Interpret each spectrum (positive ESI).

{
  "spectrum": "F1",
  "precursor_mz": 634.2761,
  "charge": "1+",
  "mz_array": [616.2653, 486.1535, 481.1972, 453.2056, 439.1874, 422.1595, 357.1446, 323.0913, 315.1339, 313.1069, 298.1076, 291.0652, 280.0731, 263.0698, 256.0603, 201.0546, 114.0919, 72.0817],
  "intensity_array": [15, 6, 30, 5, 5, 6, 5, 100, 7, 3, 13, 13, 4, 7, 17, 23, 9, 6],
  "annotation": ["C34H38N3O8+ loss of H2O", "", "C26H29N2O7+", "", "C24H27N2O6+", "C24H24NO6+", "C19H21N2O5+", "C19H15O5+", "C17H19N2O4+", "", "C17H16NO4+", "C18H11O4+", "", "", "C14H10NO4+", "C12H9O3+", "C6H12NO+", "C4H10N+"]
}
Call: Ion C34H40N3O9+, likely [M+H]+ of C34H39N3O9; structure open. (p = 0.94). RT 89 s.
Candidates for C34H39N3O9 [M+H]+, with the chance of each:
  COc1cc(C2c3cc(O)c(OC)cc3C=C(C(=O)NCCCCNC(C)=O)C2C(=O)NCC(O)c2ccc(O)cc2)ccc1O (in silico) 11%
  not listed 89%

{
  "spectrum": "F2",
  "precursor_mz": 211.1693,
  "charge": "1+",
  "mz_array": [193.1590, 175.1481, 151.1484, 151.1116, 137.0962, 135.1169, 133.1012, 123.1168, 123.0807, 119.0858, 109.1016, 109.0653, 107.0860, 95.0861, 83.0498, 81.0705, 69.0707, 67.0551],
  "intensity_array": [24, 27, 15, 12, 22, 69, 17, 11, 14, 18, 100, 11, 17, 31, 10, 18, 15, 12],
  "annotation": ["C13H21O+ loss of H2O", "C13H19+ loss of 2 H2O", "C11H19+ loss of C2H4O2", "C10H15O+ loss of C3H8O", "C9H13O+ loss of C4H10O", "C10H15+ loss of C3H8O2", "C10H13+ loss of C3H10O2", "C9H15+ loss of C4H8O2", "C8H11O+ loss of C5H12O", "", "C8H13+", "C7H9O+", "C8H11+", "C7H11+", "C5H7O+", "C6H9+", "C5H9+", "C5H7+"]
}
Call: The ion is C13H23O2+. (p = 1.00). RT 93 s.

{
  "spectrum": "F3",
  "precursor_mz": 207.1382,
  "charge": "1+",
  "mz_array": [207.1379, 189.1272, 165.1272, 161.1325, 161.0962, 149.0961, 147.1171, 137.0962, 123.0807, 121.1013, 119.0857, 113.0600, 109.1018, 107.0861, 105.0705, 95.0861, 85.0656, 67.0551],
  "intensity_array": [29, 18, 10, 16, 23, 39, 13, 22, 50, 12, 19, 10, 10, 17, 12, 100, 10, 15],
  "annotation": ["precursor", "C13H17O+ loss of H2O", "C11H17O+ loss of C2H2O", "C12H17+ loss of CH2O2", "C11H13O+ loss of C2H6O", "C10H13O+ loss of C3H6O", "C11H15+ loss of C2H4O2", "C9H13O+ loss of C4H6O", "C8H11O+ loss of C5H8O", "C9H13+ loss of C4H6O2", "C9H11+ loss of C4H8O2", "C6H9O2+ loss of C7H10", "C8H13+ loss of C5H6O2", "C8H11+", "C8H9+", "C7H11+", "C5H9O+", "C5H7+"]
}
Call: The ion is C13H19O2+. (p = 1.00). RT 82 s.
Candidates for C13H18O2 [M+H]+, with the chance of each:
  4-Oxo-b-ionone, CC(=O)C=CC1=C(C)C(=O)CCC1(C)C 8%
  3,5,5-trimethyl-4-[(E)-3-oxobut-1-enyl]cyclohex-2-en-1-one, CC(=O)C=CC1C(C)=CC(=O)CC1(C)C 5%
  not listed 87%

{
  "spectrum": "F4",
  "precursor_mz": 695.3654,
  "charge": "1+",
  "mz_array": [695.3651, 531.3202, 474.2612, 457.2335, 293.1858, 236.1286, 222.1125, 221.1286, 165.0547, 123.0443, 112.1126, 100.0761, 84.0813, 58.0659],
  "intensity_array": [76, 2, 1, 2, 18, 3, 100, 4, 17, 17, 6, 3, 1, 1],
  "annotation": ["precursor", "", "", "", "C16H25N2O3+", "", "C12H16NO3+", "C12H17N2O2+", "C9H9O3+", "C7H7O2+", "C7H14N+", "", "", ""]
}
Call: The ion is C37H51N4O9+. (p = 0.99). RT 83 s.

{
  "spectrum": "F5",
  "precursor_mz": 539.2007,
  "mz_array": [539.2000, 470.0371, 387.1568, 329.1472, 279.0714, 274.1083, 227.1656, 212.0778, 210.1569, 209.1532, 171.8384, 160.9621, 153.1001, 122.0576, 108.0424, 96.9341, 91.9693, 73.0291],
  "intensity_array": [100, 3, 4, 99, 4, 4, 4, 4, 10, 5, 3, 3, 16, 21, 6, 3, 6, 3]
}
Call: No annotation. RT 88 s.

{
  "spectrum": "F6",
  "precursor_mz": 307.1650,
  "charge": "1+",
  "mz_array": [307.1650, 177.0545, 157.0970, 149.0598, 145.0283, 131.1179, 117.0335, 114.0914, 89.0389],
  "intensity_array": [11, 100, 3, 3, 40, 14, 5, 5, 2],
  "annotation": ["precursor", "C10H9O3+ feruloyl acylium", "C7H13N2O2+ from *C(=O)NCCCCNC(C)=O", "C9H9O2+ from *C=Cc1ccc(O)c(OC)c1", "C9H5O2+", "C6H15N2O+ from *NCCCCNC(C)=O", "C8H5O+", "C6H12NO+ from *CCCCNC(C)=O", "C7H5+"]
}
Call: [M+H]+ of N-(4-acetamidobutyl)-3-(4-hydroxy-3-methoxyphenyl)prop-2-enamide (C16H22N2O4); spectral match. COc1cc(C=CC(=O)NCCCCNC(C)=O)ccc1O. Compound class: Cinnamic acids and derivatives. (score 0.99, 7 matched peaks). RT 81 s.

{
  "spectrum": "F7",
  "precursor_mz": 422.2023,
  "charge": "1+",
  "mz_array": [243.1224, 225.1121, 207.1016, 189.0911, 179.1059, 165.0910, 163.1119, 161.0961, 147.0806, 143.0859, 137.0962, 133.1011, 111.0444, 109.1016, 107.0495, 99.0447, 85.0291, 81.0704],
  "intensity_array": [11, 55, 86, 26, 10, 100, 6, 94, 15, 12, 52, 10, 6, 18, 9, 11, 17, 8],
  "annotation": ["C12H19O5+", "C12H17O4+", "C12H15O3+", "C12H13O2+", "", "C10H13O2+", "C11H15O+", "C11H13O+", "C10H11O+", "C11H11+", "C9H13O+", "C10H13+", "C6H7O2+", "C8H13+", "C7H7O+", "C5H7O2+", "C4H5O2+", "C6H9+"]
}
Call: Ion C18H32NO10+, likely [M+NH4]+ of C18H28O10; structure open. (p = 0.99). RT 83 s.
Candidates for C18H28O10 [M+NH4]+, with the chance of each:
  CC(=CC=CCC(C)C(O)CC(=O)O)C(=O)OC1OC(CO)C(O)C(O)C1O 6%
  CC(=CC=CCC(C)C(CC(=O)O)OC1OC(CO)C(O)C(O)C1O)C(=O)O 4%
  not listed 90%

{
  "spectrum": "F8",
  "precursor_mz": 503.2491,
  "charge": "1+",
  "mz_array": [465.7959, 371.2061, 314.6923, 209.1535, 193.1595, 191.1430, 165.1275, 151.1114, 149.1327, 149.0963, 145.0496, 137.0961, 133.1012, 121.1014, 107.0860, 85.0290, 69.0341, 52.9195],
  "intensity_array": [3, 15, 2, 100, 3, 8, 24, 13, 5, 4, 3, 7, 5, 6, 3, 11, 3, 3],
  "annotation": ["", "C19H31O7+", "", "C13H21O2+", "", "C13H19O+", "C11H17O+", "C10H15O+", "C11H17+", "C10H13O+", "", "C9H13O+", "C10H13+", "C9H13+", "", "C4H5O2+", "", ""]
}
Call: Ion C24H39O11+, likely [M+H]+ of C24H38O11; structure open. Class: Fatty Acyls. (p = 0.95). RT 92 s.

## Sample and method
Sample origin: Solanum tuberosum
MS platform: Orbitrap
Sample: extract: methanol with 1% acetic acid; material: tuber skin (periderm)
